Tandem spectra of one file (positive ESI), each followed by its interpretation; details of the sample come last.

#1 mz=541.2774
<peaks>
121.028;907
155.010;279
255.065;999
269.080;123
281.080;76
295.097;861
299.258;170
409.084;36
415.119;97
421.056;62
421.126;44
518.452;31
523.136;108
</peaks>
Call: Unknown. It comes off at 11.9 min.

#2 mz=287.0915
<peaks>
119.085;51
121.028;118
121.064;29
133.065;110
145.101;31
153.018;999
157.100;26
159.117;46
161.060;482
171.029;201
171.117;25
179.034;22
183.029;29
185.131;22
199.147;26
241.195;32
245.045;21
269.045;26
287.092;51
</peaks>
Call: Level 2: isosakuranetin | C16H14O5 | [M+H]+ | COc1ccc(C2CC(=O)c3c(O)cc(O)cc3O2)cc1. Belongs to Phenylpropanoids and polyketides > Flavonoids. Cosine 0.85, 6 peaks. It comes off at 10.8 min.
Assigned peaks: 287.092 C16H15O5+ (precursor) | 179.034 C9H7O4+ from *C1CC(=O)c2c(O)cc(O)cc2O1 | 171.029 C7H7O5+ | 161.060 C10H9O2+ | 153.018 C7H5O4+ | 133.065 C9H9O+ | 121.064 C8H9O+

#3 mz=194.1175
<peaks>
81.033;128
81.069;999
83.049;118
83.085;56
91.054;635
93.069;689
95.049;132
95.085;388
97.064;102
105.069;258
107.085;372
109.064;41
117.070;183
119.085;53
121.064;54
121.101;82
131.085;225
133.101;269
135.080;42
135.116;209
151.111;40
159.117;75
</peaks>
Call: The ion is C11H16NO2+. It comes off at 11.9 min.
Assigned peaks: 135.116 C10H15+ loss of CHNO2 | 135.080 C9H11O+ loss of C2H5NO | 133.101 C10H13+ loss of CH3NO2 | 131.085 C10H11+ loss of CH5NO2 | 121.101 C9H13+ loss of C2H3NO2 | 121.064 C8H9O+ loss of C3H7NO | 119.085 C9H11+ loss of C2H5NO2 | 117.070 C9H9+ loss of C2H7NO2 | 109.064 C7H9O+ loss of C4H7NO | 107.085 C8H11+ loss of C3H5NO2 | 105.069 C8H9+ loss of C3H7NO2 | 97.064 C6H9O+ loss of C5H7NO | 95.085 C7H11+ loss of C4H5NO2 | 95.049 C6H7O+ loss of C5H9NO | 93.069 C7H9+ | 91.054 C7H7+ | 83.085 C6H11+ | 83.049 C5H7O+ | 81.069 C6H9+ | 81.033 C5H5O+

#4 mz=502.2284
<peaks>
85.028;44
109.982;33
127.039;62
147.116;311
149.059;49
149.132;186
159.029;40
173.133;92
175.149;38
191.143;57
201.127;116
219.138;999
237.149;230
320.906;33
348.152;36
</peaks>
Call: Ion C23H36NO11+, likely [M+NH4]+ of C23H32O11; structure open. It comes off at 11.7 min.
Assigned peaks: 237.149 C14H21O3+ | 219.138 C14H19O2+ | 201.127 C14H17O+ | 191.143 C13H19O+ | 173.133 C13H17+ | 159.029 C6H7O5+ | 149.132 C11H17+ | 149.059 C9H9O2+ | 147.116 C11H15+ | 127.039 C6H7O3+ | 85.028 C4H5O2+

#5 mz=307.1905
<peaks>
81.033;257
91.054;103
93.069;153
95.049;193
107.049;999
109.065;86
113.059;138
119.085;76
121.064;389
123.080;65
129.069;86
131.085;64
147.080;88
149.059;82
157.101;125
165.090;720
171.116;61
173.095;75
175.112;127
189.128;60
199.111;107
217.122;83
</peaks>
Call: The ion is C18H27O4+. It comes off at 11.1 min.
Assigned peaks: 217.122 C14H17O2+ loss of C4H10O2 | 175.112 C12H15O+ | 173.095 C12H13O+ | 171.116 C13H15+ | 165.090 C10H13O2+ | 157.101 C12H13+ | 149.059 C9H9O2+ | 147.080 C10H11O+ | 131.085 C10H11+ | 129.069 C10H9+ | 123.080 C8H11O+ | 121.064 C8H9O+ | 119.085 C9H11+ | 113.059 C6H9O2+ | 109.065 C7H9O+ | 107.049 C7H7O+ | 95.049 C6H7O+ | 93.069 C7H9+ | 91.054 C7H7+ | 81.033 C5H5O+

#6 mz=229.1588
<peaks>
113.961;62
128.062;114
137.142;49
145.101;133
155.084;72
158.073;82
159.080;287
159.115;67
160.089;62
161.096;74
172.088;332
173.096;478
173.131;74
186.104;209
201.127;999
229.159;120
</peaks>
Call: Best ion formula, uncertain: C16H21O+. It comes off at 10.7 min.
Assigned peaks: 229.159 C16H21O+ (precursor) | 201.127 C14H17O+ loss of C2H4 | 186.104 C13H14O+• | 173.131 C13H17+ loss of C3H4O | 173.096 C12H13O+ loss of C4H8 | 172.088 C12H12O+• | 161.096 C11H13O+ loss of C5H8 | 159.115 C12H15+ loss of C4H6O | 159.080 C11H11O+ loss of C5H10 | 155.084 C12H11+ loss of C4H10O | 145.101 C11H13+ loss of C5H8O | 128.062 C10H8+•

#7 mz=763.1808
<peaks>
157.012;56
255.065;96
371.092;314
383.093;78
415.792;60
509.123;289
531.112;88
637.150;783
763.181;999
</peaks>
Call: Not annotated. It comes off at 11.2 min.

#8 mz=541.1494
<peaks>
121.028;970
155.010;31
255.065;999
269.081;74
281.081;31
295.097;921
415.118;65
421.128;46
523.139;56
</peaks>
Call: Not annotated. It comes off at 11.9 min.

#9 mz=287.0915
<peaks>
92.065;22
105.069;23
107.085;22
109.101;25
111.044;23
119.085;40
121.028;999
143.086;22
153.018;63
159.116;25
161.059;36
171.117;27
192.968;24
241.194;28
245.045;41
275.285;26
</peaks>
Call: The ion is C16H15O5+. It comes off at 11.0 min.
Assigned peaks: 153.018 C7H5O4+ | 121.028 C7H5O2+

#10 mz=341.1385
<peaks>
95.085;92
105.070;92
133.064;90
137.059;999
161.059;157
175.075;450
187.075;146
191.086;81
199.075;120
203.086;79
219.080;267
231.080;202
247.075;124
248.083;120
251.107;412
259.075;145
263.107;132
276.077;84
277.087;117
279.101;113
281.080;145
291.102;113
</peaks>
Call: The ion is C20H21O5+. It comes off at 10.7 min.
Assigned peaks: 281.080 C17H13O4+ loss of C3H8O | 279.101 C18H15O3+ loss of C2H6O2 | 259.075 C18H11O2+ loss of C2H10O3 | 251.107 C17H15O2+ loss of C3H6O3 | 248.083 C17H12O2+• | 247.075 C17H11O2+ loss of C3H10O3 | 231.080 C17H11O+ | 219.080 C16H11O+ | 203.086 C16H11+ | 199.075 C13H11O2+ | 191.086 C15H11+ | 187.075 C12H11O2+ | 175.075 C11H11O2+ | 161.059 C10H9O2+ | 137.059 C8H9O2+ | 133.064 C9H9O+ | 105.070 C8H9+ | 95.085 C7H11+

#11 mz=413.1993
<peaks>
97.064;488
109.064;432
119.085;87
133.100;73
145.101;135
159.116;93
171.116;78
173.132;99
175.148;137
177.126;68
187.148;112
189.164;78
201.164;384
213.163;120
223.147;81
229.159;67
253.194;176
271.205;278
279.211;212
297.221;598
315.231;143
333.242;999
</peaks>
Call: Ion C21H33O6S+, likely [M+H]+ of C21H32O6S; structure open. Likely class: Steroids and steroid derivatives. It comes off at 11.6 min.
Assigned peaks: 333.242 C21H33O3+ loss of SO3 | 315.231 C21H31O2+ loss of H2O4S | 271.205 C19H27O+ | 253.194 C19H25+ | 223.147 C17H19+ | 213.163 C16H21+ | 201.164 C15H21+ | 189.164 C14H21+ | 187.148 C14H19+ | 177.126 C12H17O+ | 175.148 C13H19+ | 173.132 C13H17+ | 171.116 C13H15+ | 159.116 C12H15+ | 145.101 C11H13+ | 133.100 C10H13+ | 119.085 C9H11+ | 109.064 C7H9O+ | 97.064 C6H9O+

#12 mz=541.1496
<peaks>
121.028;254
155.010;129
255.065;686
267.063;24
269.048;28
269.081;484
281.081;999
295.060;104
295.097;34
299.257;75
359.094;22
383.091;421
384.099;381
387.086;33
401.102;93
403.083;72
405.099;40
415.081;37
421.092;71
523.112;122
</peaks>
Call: Unknown. It comes off at 11.7 min.

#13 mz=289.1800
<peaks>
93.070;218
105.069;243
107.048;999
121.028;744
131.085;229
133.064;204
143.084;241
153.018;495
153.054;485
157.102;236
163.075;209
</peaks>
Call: The ion is C18H25O3+. It comes off at 11.1 min.
Assigned peaks: 163.075 C10H11O2+ | 153.054 C8H9O3+ | 133.064 C9H9O+ | 131.085 C10H11+ | 121.028 C7H5O2+ | 107.048 C7H7O+ | 105.069 C8H9+ | 93.070 C7H9+
Chance of each structure for C18H24O3 [M+H]+: 2-[(13Z)-hexadeca-13,15-dien-2,4-diynoxy]acetic acid, C=CC=CCCCCCCCC#CC#CCOCC(=O)O 18% | Estriol, CC12CCC3c4ccc(O)cc4CCC3C1CC(O)C2O 7% | not listed 75%

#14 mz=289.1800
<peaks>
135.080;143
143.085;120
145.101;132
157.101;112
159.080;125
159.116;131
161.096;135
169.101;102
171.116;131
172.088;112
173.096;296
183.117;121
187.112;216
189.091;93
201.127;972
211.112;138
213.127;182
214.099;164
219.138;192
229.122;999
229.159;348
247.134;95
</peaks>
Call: The ion is C18H25O3+. It comes off at 10.6 min.
Assigned peaks: 229.159 C16H21O+ loss of C2H4O2 | 229.122 C15H17O2+ loss of C3H8O | 219.138 C14H19O2+ loss of C4H6O | 214.099 C14H14O2+• | 213.127 C15H17O+ loss of C3H8O2 | 211.112 C15H15O+ loss of C3H10O2 | 201.127 C14H17O+ loss of C4H8O2 | 189.091 C12H13O2+ | 187.112 C13H15O+ | 183.117 C14H15+ | 173.096 C12H13O+ | 172.088 C12H12O+• | 171.116 C13H15+ | 169.101 C13H13+ | 161.096 C11H13O+ | 159.116 C12H15+ | 159.080 C11H11O+ | 157.101 C12H13+ | 145.101 C11H13+ | 143.085 C11H11+ | 135.080 C9H11O+
Chance of each structure for C18H24O3 [M+H]+: CC1=C(CCC(C)O)C2=C(C)C3(CC3)C(C)(O)C(=O)C2=C1 9% | CC(=O)CCC1(C)C(=O)C=CC23CC4CC(OC4(C)C2)C31 8% | CC(=O)CCC1(C)C(=O)CCC2(C)c3cocc3CCC12 4% | not listed 79%

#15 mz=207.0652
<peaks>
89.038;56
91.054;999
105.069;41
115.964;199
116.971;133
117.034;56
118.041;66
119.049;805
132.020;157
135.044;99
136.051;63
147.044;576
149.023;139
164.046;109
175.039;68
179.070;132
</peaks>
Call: The ion is C11H11O4+. Likely class: Cinnamic acids and derivatives. It comes off at 11.9 min.
Assigned peaks: 179.070 C10H11O3+ loss of CO | 175.039 C10H7O3+ loss of CH4O | 164.046 C9H8O3+• | 149.023 C8H5O3+ loss of C3H6O | 147.044 C9H7O2+ loss of C2H4O2 | 135.044 C8H7O2+ loss of C3H4O2 | 119.049 C8H7O+ loss of C3H4O3 | 117.034 C8H5O+ loss of C3H6O3 | 105.069 C8H9+ | 91.054 C7H7+ | 89.038 C7H5+

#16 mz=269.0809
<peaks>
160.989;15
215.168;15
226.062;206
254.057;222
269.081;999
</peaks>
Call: Ion C16H13O4+, likely [M+H]+ of C16H12O4; structure open. Likely class: Flavonoids. It comes off at 11.3 min.
Assigned peaks: 269.081 C16H13O4+ (precursor) | 254.057 C15H10O4+• | 226.062 C14H10O3+•
Chance of each structure for C16H12O4 [M+H]+: Tectochrysin, COc1cc(O)c2c(=O)cc(-c3ccccc3)oc2c1 11% | 5-Hydroxy-4'-methoxyflavone, COc1ccc(-c2cc(=O)c3c(O)cccc3o2)cc1 5% | Trigraecum, COc1cc2c(=O)cc(-c3ccccc3)oc2cc1O 4% | not listed 80%

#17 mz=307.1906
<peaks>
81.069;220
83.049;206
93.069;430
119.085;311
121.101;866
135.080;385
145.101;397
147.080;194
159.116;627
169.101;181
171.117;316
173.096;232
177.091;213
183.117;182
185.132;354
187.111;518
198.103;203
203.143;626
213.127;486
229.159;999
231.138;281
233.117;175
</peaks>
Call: The ion is C18H27O4+. It comes off at 11.0 min.
Assigned peaks: 233.117 C14H17O3+ loss of C4H10O | 231.138 C15H19O2+ loss of C3H8O2 | 229.159 C16H21O+ loss of C2H6O3 | 213.127 C15H17O+ loss of C3H10O3 | 203.143 C14H19O+ | 187.111 C13H15O+ | 185.132 C14H17+ | 177.091 C11H13O2+ | 173.096 C12H13O+ | 171.117 C13H15+ | 159.116 C12H15+ | 147.080 C10H11O+ | 145.101 C11H13+ | 135.080 C9H11O+ | 121.101 C9H13+ | 119.085 C9H11+ | 93.069 C7H9+ | 83.049 C5H7O+ | 81.069 C6H9+

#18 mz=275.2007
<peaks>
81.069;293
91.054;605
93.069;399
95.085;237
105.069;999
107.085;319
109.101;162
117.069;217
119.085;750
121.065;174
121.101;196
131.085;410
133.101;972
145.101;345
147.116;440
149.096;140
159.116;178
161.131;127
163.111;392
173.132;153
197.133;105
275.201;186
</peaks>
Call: The ion is C18H27O2+. Likely class: Fatty Acyls. It comes off at 11.5 min.
Assigned peaks: 275.201 C18H27O2+ (precursor) | 197.133 C15H17+ loss of C3H10O2 | 173.132 C13H17+ | 163.111 C11H15O+ | 159.116 C12H15+ | 149.096 C10H13O+ | 147.116 C11H15+ | 145.101 C11H13+ | 133.101 C10H13+ | 131.085 C10H11+ | 121.101 C9H13+ | 121.065 C8H9O+ | 119.085 C9H11+ | 117.069 C9H9+ | 109.101 C8H13+ | 107.085 C8H11+ | 105.069 C8H9+ | 95.085 C7H11+ | 93.069 C7H9+ | 91.054 C7H7+ | 81.069 C6H9+

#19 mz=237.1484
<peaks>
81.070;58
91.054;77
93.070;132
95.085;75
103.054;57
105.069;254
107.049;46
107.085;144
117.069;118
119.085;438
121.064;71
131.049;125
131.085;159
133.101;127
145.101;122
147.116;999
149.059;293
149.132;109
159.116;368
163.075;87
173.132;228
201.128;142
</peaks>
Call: The ion is C14H21O3+. It comes off at 11.7 min.
Assigned peaks: 201.128 C14H17O+ loss of 2 H2O | 173.132 C13H17+ loss of CH2O2 + H2O | 163.075 C10H11O2+ loss of C4H10O | 159.116 C12H15+ loss of C2H6O3 | 149.132 C11H17+ loss of C3H4O3 | 149.059 C9H9O2+ loss of C5H12O | 147.116 C11H15+ loss of C3H6O3 | 145.101 C11H13+ loss of C3H8O3 | 133.101 C10H13+ | 131.085 C10H11+ | 121.064 C8H9O+ | 119.085 C9H11+ | 117.069 C9H9+ | 107.085 C8H11+ | 107.049 C7H7O+ | 105.069 C8H9+ | 103.054 C8H7+ | 95.085 C7H11+ | 93.070 C7H9+ | 91.054 C7H7+ | 81.070 C6H9+

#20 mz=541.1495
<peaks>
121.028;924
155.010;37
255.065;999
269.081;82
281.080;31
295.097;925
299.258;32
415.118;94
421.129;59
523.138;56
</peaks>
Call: C23H27ClFN4O8+ fits the precursor and fragments; [M+H]+ of C23H26ClFN4O8. Structure not assigned. It comes off at 11.9 min.
Assigned peaks: 523.138 C23H25ClFN4O7+ loss of H2O | 421.129 C22H18FN4O4+

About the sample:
Organism or sample type: Sorghum bicolor
Mass spectrometer: Orbitrap Fusion
Strain: accession PI56
Material: root
Method: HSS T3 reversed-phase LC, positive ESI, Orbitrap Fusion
Study: Sorghum Root Metabolomics
